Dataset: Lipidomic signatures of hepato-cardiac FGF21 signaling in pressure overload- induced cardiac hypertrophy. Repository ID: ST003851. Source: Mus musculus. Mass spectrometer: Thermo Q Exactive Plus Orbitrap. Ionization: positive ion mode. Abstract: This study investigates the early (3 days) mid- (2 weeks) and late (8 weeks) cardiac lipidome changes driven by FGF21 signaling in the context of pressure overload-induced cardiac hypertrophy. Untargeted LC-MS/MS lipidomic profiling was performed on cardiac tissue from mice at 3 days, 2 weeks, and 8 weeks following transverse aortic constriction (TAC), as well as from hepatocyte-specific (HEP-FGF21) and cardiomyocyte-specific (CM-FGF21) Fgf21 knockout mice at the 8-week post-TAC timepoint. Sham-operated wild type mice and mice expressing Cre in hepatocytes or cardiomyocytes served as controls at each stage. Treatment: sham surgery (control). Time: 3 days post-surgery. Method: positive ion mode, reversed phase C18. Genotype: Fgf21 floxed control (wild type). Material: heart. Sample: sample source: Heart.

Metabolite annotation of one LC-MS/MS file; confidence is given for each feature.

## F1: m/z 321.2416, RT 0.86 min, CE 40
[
• 81.070;0.27 C6H9+
• 93.070;0.38 C7H9+
• 107.086;0.46 C8H11+
• 109.101;0.49 C8H13+
• 121.101;0.37 C9H13+
• 123.117;0.51 C9H15+
• 147.117;0.31 C11H15+
• 149.132;1.00 C11H17+
• 171.138;0.21 C10H19O2+
• 303.231;0.86
]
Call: The ion is C20H33O3+.

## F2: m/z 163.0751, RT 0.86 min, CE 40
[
• 53.040;0.04
• 105.034;1.00 C7H5O+ loss of C3H6O
• 163.075;0.16 C10H11O2+ precursor
]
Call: The ion is C10H11O2+. Likely class: Benzene and substituted derivatives.

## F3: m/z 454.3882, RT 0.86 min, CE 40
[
• 57.071;0.11 C4H9+
• 67.055;0.09 C5H7+
• 81.070;0.11 C6H9+
• 84.081;0.15 C5H10N+
• 85.065;0.07 C5H9O+
• 88.113;0.12 C5H14N+
• 102.092;0.34 C5H12NO+
• 297.243;0.26 C18H33O3+
• 354.300;0.31 C21H40NO3+
• 454.388;1.00 C27H52NO4+ precursor
]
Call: Level 4: C27H52NO4+.

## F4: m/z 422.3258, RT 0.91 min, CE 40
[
• 60.082;0.18 C3H10N+
• 67.055;0.19 C5H7+
• 79.055;0.04 C6H7+
• 81.070;0.19 C6H9+
• 85.029;1.00 C4H5O2+
• 95.086;0.16 C7H11+
• 102.128;0.05 C6H16N+
• 109.101;0.07 C8H13+
• 144.102;0.04
• 422.325;0.94 C25H44NO4+ precursor
]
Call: The ion is C25H44NO4+. Likely class: Fatty Acyls.

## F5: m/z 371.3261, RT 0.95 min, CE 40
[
• 57.071;0.12 C4H9+
• 58.066;0.05 C3H8N+
• 71.086;0.11 C5H11+
• 74.097;0.05 C4H12N+
• 85.029;0.29 C4H5O2+
• 86.032;0.05
• 101.060;0.05 C5H9O2+
• 129.055;0.06 C6H9O3+
• 147.065;0.07
• 268.263;1.00 C17H34NO+
]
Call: The ion is C21H43N2O3+. Likely class: Carboxylic acids and derivatives.

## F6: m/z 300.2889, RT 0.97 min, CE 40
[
• 57.071;0.11 C4H9+
• 58.066;0.34 C3H8N+
• 71.086;0.07 C5H11+
• 86.097;0.14 C5H12N+
• 89.060;0.06
• 104.071;0.21 C4H10NO2+
• 106.065;0.05
• 133.086;0.04
• 283.173;0.04
• 300.289;1.00 C18H38NO2+ precursor
]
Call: The ion is C18H38NO2+.
Candidates, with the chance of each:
- laurcetium, CCCCCCCCCCCC[N+](C)(C)CC(=O)OCC as [M]+: 6%
- carboxymethyl-dimethyl-tetradecylazanium, CCCCCCCCCCCCCC[N+](C)(C)CC(=O)O as [M+H]+: 4%
- none of these: 90%

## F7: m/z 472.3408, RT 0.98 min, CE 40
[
• 60.082;0.22 C3H10N+
• 67.055;0.21 C5H7+
• 79.055;0.18 C6H7+
• 81.071;0.13 C6H9+
• 85.029;0.70 C4H5O2+
• 91.055;0.18 C7H7+
• 93.070;0.16 C7H9+
• 95.086;0.08 C7H11+
• 105.070;0.12 C8H9+
• 472.340;1.00 C29H46NO4+ precursor
]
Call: The ion is C29H46NO4+. Likely class: Fatty Acyls.

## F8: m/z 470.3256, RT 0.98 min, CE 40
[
• 60.082;0.10 C3H10N+
• 67.055;0.13 C5H7+
• 79.055;0.11 C6H7+
• 81.070;0.09 C6H9+
• 85.029;1.00 C4H5O2+
• 91.055;0.13 C7H7+
• 93.070;0.08 C7H9+
• 95.086;0.07 C7H11+
• 105.070;0.08 C8H9+
• 470.325;0.72 C29H44NO4+ precursor
]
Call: The ion is C29H44NO4+. Likely class: Fatty Acyls.

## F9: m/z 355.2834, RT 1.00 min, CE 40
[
• 55.055;0.35 C4H7+
• 57.071;0.44 C4H9+
• 67.055;0.37 C5H7+
• 69.071;0.43 C5H9+
• 81.070;0.48 C6H9+
• 83.086;0.38 C6H11+
• 85.102;0.44 C6H13+
• 95.086;0.50 C7H11+
• 299.257;0.49
• 355.283;1.00 C21H39O4+ precursor
]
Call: The ion is C21H39O4+.

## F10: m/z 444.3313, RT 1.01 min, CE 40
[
• 57.071;0.57 C4H9+
• 60.082;0.21
• 88.113;0.28
• 89.060;0.40
• 102.128;0.34
• 121.065;0.58 C8H9O+
• 133.086;0.29
• 165.091;0.37 C10H13O2+
• 315.180;1.00 C16H27O6+
• 427.306;0.38 C24H43O6+ loss of NH3
]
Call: The ion is C24H46NO6+. Likely class: Benzene and substituted derivatives.

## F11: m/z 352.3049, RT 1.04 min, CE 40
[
• 57.071;0.40 C4H9+
• 69.955;0.15
• 71.086;0.20 C5H11+
• 85.102;0.26 C6H13+
• 89.060;1.00
• 132.934;0.14
• 133.086;0.44
• 195.122;0.85
• 277.823;0.11
• 335.277;0.73
]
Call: Ion C18H42NO5+, likely [M+NH4]+ of C18H38O5; structure open. Likely class: Organooxygen compounds.
Candidates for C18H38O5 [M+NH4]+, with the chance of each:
- 2-[2-[2-(2-decoxyethoxy)ethoxy]ethoxy]ethanol, CCCCCCCCCCOCCOCCOCCOCCO: 37%
- 2-[2-[2-[2-(8-methylnonoxy)ethoxy]ethoxy]ethoxy]ethanol, CC(C)CCCCCCCOCCOCCOCCOCCO: 5%
- none of these: 58%

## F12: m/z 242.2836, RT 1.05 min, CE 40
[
• 57.071;0.07 C4H9+
• 58.066;0.07 C3H8N+
• 72.082;0.11 C4H10N+
• 100.112;0.15 C6H14N+
• 126.128;0.04
• 143.154;0.06
• 242.284;1.00 C16H36N+ precursor
]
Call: The ion is C16H36N+. Likely class: Organonitrogen compounds.

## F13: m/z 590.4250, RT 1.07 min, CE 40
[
• 57.071;0.24 C4H9+
• 71.086;0.33 C5H11+
• 85.102;0.16 C6H13+
• 89.060;1.00
• 121.065;0.35 C8H9O+
• 133.086;0.58
• 177.112;0.22
• 247.205;0.21 C17H27O+
• 291.231;0.38 C19H31O2+
• 573.397;0.23
]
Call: The ion is C31H60NO9+. Likely class: Phenol ethers.

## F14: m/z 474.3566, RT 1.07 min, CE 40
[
• 60.082;0.24 C3H10N+
• 67.055;0.21 C5H7+
• 79.055;0.16 C6H7+
• 81.070;0.15 C6H9+
• 85.029;0.89 C4H5O2+
• 91.055;0.13 C7H7+
• 93.070;0.13 C7H9+
• 95.086;0.11 C7H11+
• 119.085;0.08 C9H11+
• 474.356;1.00 C29H48NO4+ precursor
]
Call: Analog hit: CAR 20:4 | [M+H]+ | delta +26.0157 | +C2H2. Likely C29H47NO4, observed as [M+H]+. Most simply C2H2 more (two carbons and a double bond), position undetermined. The scaffold is a hypothesis.

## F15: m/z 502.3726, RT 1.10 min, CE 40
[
• 57.071;0.35 C4H9+
• 71.086;0.46 C5H11+
• 88.113;0.34
• 89.060;1.00
• 121.065;0.73 C8H9O+
• 133.086;0.62
• 165.091;0.27 C10H13O2+
• 291.231;0.35
• 359.206;0.78 C18H31O7+
• 485.347;0.52 C27H49O7+ loss of NH3
]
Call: The ion is C27H52NO7+. Likely class: Benzene and substituted derivatives.

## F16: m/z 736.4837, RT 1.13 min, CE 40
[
• 57.071;0.07 C4H9+
• 71.086;0.11 C5H11+
• 89.060;0.07 C4H9O2+
• 91.054;0.05 C7H7+
• 103.039;1.00 C4H7O3+
• 147.065;0.06 C6H11O4+
• 235.117;0.05 C10H19O6+
• 247.206;0.06 C17H27O+
• 291.229;0.11
• 736.482;0.07 C37H70NO13+ precursor
]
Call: Ion C37H70NO13+, likely [M+NH4]+ of C37H66O13; structure open. Likely class: Phenol ethers.
Candidates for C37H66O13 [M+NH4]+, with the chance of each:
- CCCCCCCCCc1ccc(OCCOCCOCCOCCOCCOCCOCCOCCOCCOCCOCC(=O)O)cc1: 45%
- CCC(C)CCC(CC)c1ccc(OCCOCCOCCOCCOCCOCCOCCOCCOCCOCCOCC(=O)O)cc1: 7%
- none of these: 48%

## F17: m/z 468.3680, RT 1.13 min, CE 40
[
• 60.082;0.14 C3H10N+
• 67.055;0.07 C5H7+
• 69.070;0.05 C5H9+
• 81.070;0.09 C6H9+
• 85.029;1.00 C4H5O2+
• 88.112;0.06 C5H14N+
• 89.060;0.15
• 95.086;0.06 C7H11+
• 283.175;0.15
• 468.366;0.72 C27H50NO5+ precursor
]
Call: Lipid: CAR 20:2;O (C27H49NO5, [M+H]+).

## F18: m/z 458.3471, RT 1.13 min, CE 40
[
• 57.071;0.18 C4H9+
• 71.086;0.42 C5H11+
• 85.102;0.19 C6H13+
• 89.060;0.64
• 121.065;0.65 C8H9O+
• 133.086;0.41
• 165.091;0.29 C10H13O2+
• 291.231;0.17
• 315.179;1.00 C16H27O6+
• 441.319;0.36
]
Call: The ion is C25H48NO6+. Likely class: Benzene and substituted derivatives.

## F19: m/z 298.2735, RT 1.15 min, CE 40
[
• 55.055;0.25 C4H7+
• 57.071;0.29 C4H9+
• 60.081;0.31 C3H10N+
• 64.900;0.20
• 68.999;0.67
• 76.102;0.21
• 87.044;1.00 C4H7O2+
• 129.991;0.30
• 179.157;0.26
]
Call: The ion is C18H36NO2+.
Candidates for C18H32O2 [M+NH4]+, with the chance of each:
- Malvalic acid, CCCCCCCCC1=C(CCCCCCC(=O)O)C1: 15%
- 11-Hexadecynyl acetate, CCCCC#CCCCCCCCCCCOC(C)=O: 4%
- none of these: 81%

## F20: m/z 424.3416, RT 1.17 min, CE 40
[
• 55.055;0.04 C4H7+
• 60.082;0.13 C3H10N+
• 67.055;0.03
• 69.071;0.06 C5H9+
• 81.070;0.04 C6H9+
• 83.086;0.03
• 85.029;1.00 C4H5O2+
• 95.086;0.04
• 144.102;0.03
• 424.341;0.76 C25H46NO4+ precursor
]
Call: The ion is C25H46NO4+. Likely class: Fatty Acyls.

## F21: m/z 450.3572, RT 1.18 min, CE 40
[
• 55.055;0.04 C4H7+
• 60.082;0.23 C3H10N+
• 67.055;0.18 C5H7+
• 69.071;0.05 C5H9+
• 81.070;0.18 C6H9+
• 85.029;1.00 C4H5O2+
• 95.086;0.14 C7H11+
• 109.102;0.07 C8H13+
• 144.101;0.04
• 450.356;0.98 C27H48NO4+ precursor
]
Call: Lipid: CAR 20:3 (C27H47NO4, [M+H]+). The chain is known only by its carbons and double bonds.

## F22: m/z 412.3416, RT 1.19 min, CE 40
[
• 57.071;0.03
• 60.082;0.44 C3H10N+
• 69.070;0.04
• 85.029;1.00 C4H5O2+
• 95.086;0.05 C7H11+
• 102.128;0.05 C6H16N+
• 231.173;0.03
• 280.882;0.03
• 292.893;0.03
• 412.341;0.68 C24H46NO4+ precursor
]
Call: The ion is C24H46NO4+. Likely class: Fatty Acyls.

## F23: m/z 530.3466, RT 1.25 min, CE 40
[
• 57.071;0.10 C4H9+
• 85.065;0.07 C5H9O+
• 91.055;0.19 C7H7+
• 111.081;0.07 C7H11O+
• 127.075;0.07 C7H11O2+
• 133.101;1.00 C10H13+
• 149.096;0.24 C10H13O+
• 153.091;0.07 C9H13O2+
• 171.101;0.17 C9H15O3+
• 189.112;0.21 C9H17O4+
]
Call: Ion C31H48NO6+, likely [M+NH4]+ of C31H44O6; structure open. Likely class: Benzene and substituted derivatives.

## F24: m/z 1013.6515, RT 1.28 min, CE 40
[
• 71.074;0.03
• 86.097;0.21 C5H12N+
• 104.107;0.98 C5H14NO+
• 146.981;0.16
• 313.273;0.10
• 459.246;0.36
• 510.353;0.02
• 518.320;1.00
• 1013.644;0.07
]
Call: The ion is C48H100N2NaO14P2+. Likely class: Glycerophospholipids.

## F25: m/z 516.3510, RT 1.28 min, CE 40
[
• 57.071;0.09 C4H9+
• 71.086;0.11 C5H11+
• 91.055;0.07 C7H7+
• 103.039;1.00 C4H7O3+
• 121.065;0.16 C8H9O+
• 133.101;0.11 C10H13+
• 165.091;0.08 C10H13O2+
• 291.231;0.06
• 373.185;0.10 C18H29O8+
• 516.351;0.06 C27H50NO8+ precursor
]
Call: Ion C27H50NO8+, likely [M+NH4]+ of C27H46O8; structure open.
Candidates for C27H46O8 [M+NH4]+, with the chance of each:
- CCCCCCCCCc1ccc(OCCOCCOCCOCCOCCOCC(=O)O)cc1: 49%
- CCC(C)CCC(CC)c1ccc(OCCOCCOCCOCCOCCOCC(=O)O)cc1: 4%
- none of these: 47%

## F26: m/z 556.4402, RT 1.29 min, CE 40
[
• 57.071;0.25 C4H9+
• 71.086;0.22 C5H11+
• 85.101;0.11 C6H13+
• 89.060;1.00 C4H9O2+
• 104.107;0.24
• 133.086;0.39 C6H13O3+
• 177.112;0.15 C8H17O4+
• 282.696;0.09
• 371.228;0.15 C16H35O9+
• 539.417;0.13 C28H59O9+ loss of NH3
]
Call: The ion is C28H62NO9+. Likely class: Organooxygen compounds.

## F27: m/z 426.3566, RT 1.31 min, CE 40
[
• 57.034;0.02
• 60.082;0.12 C3H10N+
• 69.071;0.02
• 85.029;1.00 C4H5O2+
• 144.102;0.03
• 367.283;0.03
• 426.356;0.65 C25H48NO4+ precursor
]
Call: The ion is C25H48NO4+. Likely class: Fatty Acyls.

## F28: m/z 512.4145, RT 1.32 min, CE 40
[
• 57.071;0.32 C4H9+
• 71.086;0.22 C5H11+
• 85.102;0.11 C6H13+
• 88.112;0.15
• 89.060;1.00 C4H9O2+
• 104.107;0.12
• 133.086;0.59 C6H13O3+
• 177.112;0.15 C8H17O4+
• 327.200;0.17 C14H31O8+
• 495.385;0.10
]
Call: The ion is C26H58NO8+. Likely class: Organooxygen compounds.

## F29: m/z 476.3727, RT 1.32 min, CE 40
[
• 60.082;0.27 C3H10N+
• 67.055;0.19 C5H7+
• 79.055;0.11 C6H7+
• 81.071;0.20 C6H9+
• 85.029;0.84 C4H5O2+
• 95.086;0.17 C7H11+
• 313.273;0.13 C19H37O3+
• 415.220;0.13
• 433.230;0.53
• 476.372;1.00 C29H50NO4+ precursor
]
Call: The ion is C29H50NO4+. Likely class: Fatty Acyls.

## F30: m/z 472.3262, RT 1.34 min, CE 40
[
• 57.071;0.07 C4H9+
• 71.086;0.12 C5H11+
• 88.113;0.07
• 89.060;0.04
• 93.070;0.06 C7H9+
• 103.039;1.00 C4H7O3+
• 121.065;0.16 C8H9O+
• 133.086;0.05
• 165.091;0.12 C10H13O2+
• 329.160;0.09 C16H25O7+
]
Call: Ion C25H46NO7+, likely [M+NH4]+ of C25H42O7; structure open.
Candidates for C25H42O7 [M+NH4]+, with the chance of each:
- CCCCCCCCCc1ccc(OCCOCCOCCOCCOCC(=O)O)cc1: 18%
- CCCCCCC(C)(C)c1ccc(OCCOCCOCCOCCOCC(=O)O)cc1 (in silico): 3%
- none of these: 79%

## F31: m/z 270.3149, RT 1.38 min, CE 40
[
• 57.071;0.08 C4H9+
• 71.086;0.03 C5H11+
• 107.874;0.02
• 270.315;1.00 C18H40N+ precursor
]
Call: The ion is C18H40N+. Likely class: Organonitrogen compounds.

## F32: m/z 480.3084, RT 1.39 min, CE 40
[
• 60.082;0.21 C3H10N+
• 62.061;0.17 C2H8NO+
• 69.071;0.17 C5H9+
• 86.097;0.81 C5H12N+
• 104.107;0.79 C5H14NO+
• 125.000;0.58 C2H6O4P+
• 181.025;0.16
• 184.073;0.32 C5H15NO4P+
• 308.295;0.13 C20H38NO+
• 339.289;1.00 C21H39O3+
]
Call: The ion is C23H47NO7P+. Likely class: Glycerophospholipids.

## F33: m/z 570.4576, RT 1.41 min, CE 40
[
• 52.966;0.18
• 57.071;0.25 C4H9+
• 89.060;1.00 C4H9O2+
• 99.950;0.19
• 104.108;0.38
• 133.086;0.47 C6H13O3+
• 177.112;0.30
• 371.226;0.59
]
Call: The ion is C29H64NO9+. Likely class: Organooxygen compounds.

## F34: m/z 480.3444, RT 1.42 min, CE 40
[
• 60.082;0.16 C3H10N+
• 71.074;0.09
• 86.097;0.66 C5H12N+
• 98.985;0.07 H4O4P+
• 104.107;0.66 C5H14NO+
• 125.000;0.44 C2H6O4P+
• 181.026;0.12 C5H10O5P+
• 184.073;0.34 C5H15NO4P+
• 339.289;0.23 C21H39O3+
• 480.343;1.00 C24H51NO6P+ precursor
]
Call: The ion is C24H51NO6P+. Likely class: Glycerophospholipids.

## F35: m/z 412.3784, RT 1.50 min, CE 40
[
• 57.071;0.08 C4H9+
• 62.061;0.11 C2H8NO+
• 81.071;0.07 C6H9+
• 84.081;0.09 C5H10N+
• 85.065;0.09 C5H9O+
• 102.092;0.19 C5H12NO+
• 255.231;0.36 C16H31O2+
• 272.258;0.04 C16H34NO2+
• 312.289;0.30 C19H38NO2+
• 412.377;1.00 C25H50NO3+ precursor
]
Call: Tentative composition C25H50NO3+.

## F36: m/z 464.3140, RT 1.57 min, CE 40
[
• 67.055;0.27 C5H7+
• 81.070;0.22 C6H9+
• 84.081;0.31 C5H10N+
• 88.113;0.45 C5H14N+
• 98.985;0.17 H4O4P+
• 171.138;0.21 C10H19O2+
• 292.299;0.86 C20H38N+
• 310.310;0.72 C20H40NO+
• 446.301;0.64
• 464.312;1.00 C23H47NO6P+ precursor
]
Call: [M+H]+ of LPE O-18:2, C23H46NO6P.

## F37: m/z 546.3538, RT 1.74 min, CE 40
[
• 57.071;0.04 C4H9+
• 60.082;0.05 C3H10N+
• 71.074;0.03
• 71.086;0.03
• 86.097;0.23 C5H12N+
• 104.107;1.00 C5H14NO+
• 146.981;0.14 C2H5NaO4P+
• 341.305;0.08 C21H41O3+
• 487.277;0.44
• 546.352;0.35 C26H54NNaO7P+ precursor
]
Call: The ion is C26H54NNaO7P+. Likely class: Glycerophospholipids.

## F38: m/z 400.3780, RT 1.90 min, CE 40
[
• 57.071;0.15 C4H9+
• 69.070;0.04
• 71.086;0.07 C5H11+
• 73.029;0.07 C3H5O2+
• 85.029;0.27 C4H5O2+
• 85.102;0.04
• 88.112;0.09 C5H14N+
• 95.086;0.05 C7H11+
• 311.294;1.00 C20H39O2+ loss of C4H11NO
• 400.380;0.63 C24H50NO3+ precursor
]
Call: Ion C24H50NO3+, likely [M]+ of C24H50NO3; structure open.
Candidates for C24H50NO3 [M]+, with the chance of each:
- 2-hydroxyethyl-dimethyl-(2-octadecanoyloxyethyl)azanium, CCCCCCCCCCCCCCCCCC(=O)OCC[N+](C)(C)CCO: 49%
- none of these: 51%
